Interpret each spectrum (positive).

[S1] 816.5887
	86.097 [1]
	184.073 [100] (C5H15NO4P+)
	237.904 [1]
	631.552 [1]
	758.571 [6]
	816.584 [2] (C48H83NO7P+ precursor)
-> [M+H]+ of PC O-40:8, C48H82NO7P (rule-based lipid annotation).

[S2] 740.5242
	57.070 [5] (C4H9+)
	71.086 [5] (C5H11+)
	81.070 [6] (C6H9+)
	85.101 [4] (C6H13+)
	91.054 [5] (C7H7+)
	95.086 [9] (C7H11+)
	109.101 [5] (C8H13+)
	119.086 [5] (C9H11+)
	184.073 [10] (C5H15NO4P+)
	203.180 [9] (C15H23+)
	239.237 [6] (C16H31O+)
	313.274 [66] (C19H37O3+)
	330.279 [5] (C22H36NO+)
	599.504 [100] (C39H67O4+ (C2H8NO4P lost))
-> Ion formula C41H75NO8P+; adduct and structure open. Likely class: Glycerophospholipids. Confidence 1.00.

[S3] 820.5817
	101.036 [2]
	114.876 [3]
	184.073 [100] (C5H15NO4P+)
	412.016 [3]
	541.023 [3]
	547.176 [2]
	597.745 [3]
	778.450 [3]
-> Precursor ion composition C47H83NO8P+; no structure assigned.

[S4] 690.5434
	86.096 [2]
	184.073 [100] (C5H15NO4P+)
	239.238 [1]
	450.298 [1]
	549.488 [17] (C35H65O4+ (C3H12NO3P lost))
	690.542 [3] (C38H77NO7P+ precursor)
-> Lipid: PC O-30:1 (C38H76NO7P, [M+H]+). Sum composition; the individual chains are not resolved.

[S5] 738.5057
	120.966 [39]
	142.012 [3]
	164.008 [100] (C2H8NNaO4P+)
	172.026 [3]
	184.074 [14]
	433.505 [4]
	575.504 [39]
	597.488 [70]
	603.932 [4]
	695.461 [32] (C37H69NaO8P+ (C2H5N lost))
	738.505 [31] (C39H74NNaO8P+ precursor)
-> Ion formula C39H74NNaO8P+; adduct and structure open. Likely class: Glycerophospholipids. Confidence 0.95.

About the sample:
Species: Homo sapiens
Instrument: Thermo Q Exactive Orbitrap
Study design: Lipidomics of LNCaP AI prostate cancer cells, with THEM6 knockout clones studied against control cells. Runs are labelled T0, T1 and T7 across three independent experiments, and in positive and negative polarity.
Sample: strain: LNCaP AI; method: positive polarity, reversed-phase C18; material: LNCaP AI cells; extract: butanol-methanol (1:1); chromatography: Reversed phase; Acquity CSH C18 (100 x 2.1mm, 1.7um)
Dataset: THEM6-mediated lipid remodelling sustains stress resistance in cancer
